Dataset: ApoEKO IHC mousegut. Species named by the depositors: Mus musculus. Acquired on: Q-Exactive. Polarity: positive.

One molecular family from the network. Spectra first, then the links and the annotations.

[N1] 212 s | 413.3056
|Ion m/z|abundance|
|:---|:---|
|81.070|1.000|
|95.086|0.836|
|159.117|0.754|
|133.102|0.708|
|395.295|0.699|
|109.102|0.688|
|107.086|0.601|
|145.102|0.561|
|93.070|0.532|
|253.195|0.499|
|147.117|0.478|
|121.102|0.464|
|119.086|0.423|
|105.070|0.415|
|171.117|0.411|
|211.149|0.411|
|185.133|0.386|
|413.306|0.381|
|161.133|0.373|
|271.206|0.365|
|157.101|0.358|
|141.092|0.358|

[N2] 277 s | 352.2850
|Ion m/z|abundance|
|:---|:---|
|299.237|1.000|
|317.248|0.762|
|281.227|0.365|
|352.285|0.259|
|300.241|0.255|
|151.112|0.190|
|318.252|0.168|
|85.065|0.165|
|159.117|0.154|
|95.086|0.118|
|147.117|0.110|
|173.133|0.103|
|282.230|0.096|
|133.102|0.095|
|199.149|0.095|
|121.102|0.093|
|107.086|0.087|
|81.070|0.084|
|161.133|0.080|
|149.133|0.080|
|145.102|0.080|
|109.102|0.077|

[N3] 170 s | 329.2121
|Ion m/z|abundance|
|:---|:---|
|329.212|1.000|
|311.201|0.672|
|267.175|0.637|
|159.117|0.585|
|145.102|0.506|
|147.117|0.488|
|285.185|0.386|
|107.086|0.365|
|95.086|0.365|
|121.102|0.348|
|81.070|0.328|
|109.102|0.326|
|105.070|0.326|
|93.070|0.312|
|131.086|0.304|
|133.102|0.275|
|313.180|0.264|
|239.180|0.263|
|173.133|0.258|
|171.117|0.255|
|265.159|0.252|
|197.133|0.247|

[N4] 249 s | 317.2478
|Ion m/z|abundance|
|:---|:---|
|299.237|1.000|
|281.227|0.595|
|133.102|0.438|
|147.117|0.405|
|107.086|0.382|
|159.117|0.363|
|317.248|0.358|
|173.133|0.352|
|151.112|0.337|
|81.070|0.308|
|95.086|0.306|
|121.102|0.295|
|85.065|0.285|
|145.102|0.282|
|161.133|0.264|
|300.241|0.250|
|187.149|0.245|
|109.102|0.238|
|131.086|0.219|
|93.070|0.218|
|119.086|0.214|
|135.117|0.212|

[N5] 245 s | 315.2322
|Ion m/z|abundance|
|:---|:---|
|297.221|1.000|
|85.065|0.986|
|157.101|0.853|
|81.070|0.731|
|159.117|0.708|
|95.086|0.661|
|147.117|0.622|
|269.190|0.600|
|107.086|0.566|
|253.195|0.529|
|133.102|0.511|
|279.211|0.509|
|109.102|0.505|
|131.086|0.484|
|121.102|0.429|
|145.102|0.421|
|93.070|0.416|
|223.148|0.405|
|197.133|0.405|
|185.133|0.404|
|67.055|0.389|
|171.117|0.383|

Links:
N4 vs N5: delta m/z 2.016, +H2
N2 vs N4: delta m/z 35.037, +H5NO
N1 vs N4: delta m/z 96.058, +C6H8O
N3 vs N5: delta m/z 13.980, +O -H2

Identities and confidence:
N4: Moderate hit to pregnenolone, CC(=O)C1CCC2C3CC=C4CC(O)CCC4(C)C3CCC12C; C21H32O2 as [M+H]+. The formula is firmer than the structure.
N5: Ion formula C21H31O2+; adduct and structure open. Class: Steroids and steroid derivatives.
N2: Peaks explained: 317.248 C21H33O2+, 299.237 C21H31O+, 281.227 C21H29+, 159.117 C12H15+, 147.117 C11H15+, 95.086 C7H11+. Level 3: related to the [M+NH4]+ ion of ChenoDeoxyCholic acid, CC(CCC(=O)O)C1CCC2C3C(O)CC4CC(O)CCC4(C)C3CCC12C, with -C3H6O (-58.0419 Da). That gives C21H34O3 ([M+NH4]+). The formula is firmer than the structure.
N1: Fragment formulas: 395.295 C27H39O2+, 159.117 C12H15+, 133.102 C10H13+, 109.102 C8H13+, 95.086 C7H11+, 81.070 C6H9+. Level 3: related to the [M+H-H2O]+ ion of 9-acetyl-17-hydroxy-10,14-dimethyl-20-oxahexacyclo[11.9.0.0<2,10>.0<4,9>.0<14, 19>.0<19,21>]docosane, CC(=O)C12CCCCC1CC1C3CC4OC45CC(O)CCC5(C)C3CCC12C, with +C2H4O (+44.0262 Da). That gives C27H41O3+. The formula is firmer than the structure.
N3: Fragments: 311.201 C21H27O2+, 267.175 C19H23O+, 159.117 C12H15+. Formula only (level 4): ion C21H29O3+; adduct uncertain.
